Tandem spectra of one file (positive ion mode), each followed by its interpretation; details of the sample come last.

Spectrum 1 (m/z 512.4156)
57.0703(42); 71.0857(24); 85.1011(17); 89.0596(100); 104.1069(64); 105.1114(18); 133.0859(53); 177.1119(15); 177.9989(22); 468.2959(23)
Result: The ion is C26H58NO8+. Likely class: Organooxygen compounds. Elutes at 325 s.
Peak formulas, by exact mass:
- 177.1119 C8H17O4+
- 133.0859 C6H13O3+
- 89.0596 C4H9O2+
- 85.1011 C6H13+
- 71.0857 C5H11+
- 57.0703 C4H9+

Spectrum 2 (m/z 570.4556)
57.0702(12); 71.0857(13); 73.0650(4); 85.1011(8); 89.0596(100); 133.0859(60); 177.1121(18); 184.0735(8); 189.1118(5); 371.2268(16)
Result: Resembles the [M+NH4]+ spectrum of Polidocanol (CCCCCCCCCCCCOCCOCCOCCOCCOCCOCCOCCOCCOCCO, m/z 600.4681); the precursor differs by -CH2O. (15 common, 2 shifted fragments) Ion C29H64NO9+, neutral C29H60O9. The scaffold is a hypothesis. Elutes at 331 s.
Peak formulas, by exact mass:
- 177.1121 C8H17O4+
- 133.0859 C6H13O3+
- 89.0596 C4H9O2+
- 85.1011 C6H13+
- 73.0650 C4H9O+
- 71.0857 C5H11+
- 57.0702 C4H9+

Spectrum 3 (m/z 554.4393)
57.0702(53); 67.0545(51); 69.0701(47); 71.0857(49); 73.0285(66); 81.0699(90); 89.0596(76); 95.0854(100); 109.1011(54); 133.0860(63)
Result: The ion is C32H60NO6+. Elutes at 335 s.
Peak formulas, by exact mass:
- 109.1011 C8H13+
- 95.0854 C7H11+
- 81.0699 C6H9+
- 73.0285 C3H5O2+
- 71.0857 C5H11+
- 69.0701 C5H9+
- 67.0545 C5H7+
- 57.0702 C4H9+

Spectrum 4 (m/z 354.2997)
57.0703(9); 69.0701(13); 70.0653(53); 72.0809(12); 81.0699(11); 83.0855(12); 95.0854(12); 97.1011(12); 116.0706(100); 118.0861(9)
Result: The ion is C21H40NO3+. Likely class: Carboxylic acids and derivatives. Elutes at 337 s.
Peak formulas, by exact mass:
- 118.0861 C5H12NO2+
- 116.0706 C5H10NO2+
- 97.1011 C7H13+
- 95.0854 C7H11+
- 83.0855 C6H11+
- 81.0699 C6H9+
- 72.0809 C4H10N+
- 70.0653 C4H8N+
- 69.0701 C5H9+
- 57.0703 C4H9+

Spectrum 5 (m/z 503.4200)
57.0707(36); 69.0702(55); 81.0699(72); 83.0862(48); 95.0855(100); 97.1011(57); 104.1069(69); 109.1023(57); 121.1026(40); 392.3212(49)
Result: Formula C31H54N2O3 ([M+H]+), rings plus double bonds: 6. No structure assigned. Elutes at 341 s.
Peak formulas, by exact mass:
- 104.1069 C5H14NO+
- 97.1011 C7H13+
- 95.0855 C7H11+
- 83.0862 C6H11+
- 81.0699 C6H9+
- 69.0702 C5H9+
- 57.0707 C4H9+

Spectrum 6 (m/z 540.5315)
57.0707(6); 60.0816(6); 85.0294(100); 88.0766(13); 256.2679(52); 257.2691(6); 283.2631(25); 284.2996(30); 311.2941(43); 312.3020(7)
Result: The ion is C34H70NO3+. Elutes at 368 s.
Peak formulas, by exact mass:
- 311.2941 C20H39O2+
- 283.2631 C18H35O2+
- 88.0766 C4H10NO+
- 85.0294 C4H5O2+
- 60.0816 C3H10N+
- 57.0707 C4H9+

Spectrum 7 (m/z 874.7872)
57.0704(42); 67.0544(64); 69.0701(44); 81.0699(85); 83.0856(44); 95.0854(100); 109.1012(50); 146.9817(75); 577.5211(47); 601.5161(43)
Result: Level 4: C55H104NO6+. Elutes at 437 s.
Peak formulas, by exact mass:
- 601.5161 C39H69O4+
- 577.5211 C37H69O4+
- 109.1012 C8H13+
- 95.0854 C7H11+
- 83.0856 C6H11+
- 81.0699 C6H9+
- 69.0701 C5H9+
- 67.0544 C5H7+
- 57.0704 C4H9+

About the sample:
Source: Homo sapiens
Mass spectrometer: Q Exactive
Study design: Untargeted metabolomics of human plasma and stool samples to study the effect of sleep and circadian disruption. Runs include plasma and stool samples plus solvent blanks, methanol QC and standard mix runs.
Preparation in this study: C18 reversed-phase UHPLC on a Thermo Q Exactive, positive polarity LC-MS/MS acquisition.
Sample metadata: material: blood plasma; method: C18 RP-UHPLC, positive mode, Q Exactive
Title: ONR HumanStudy
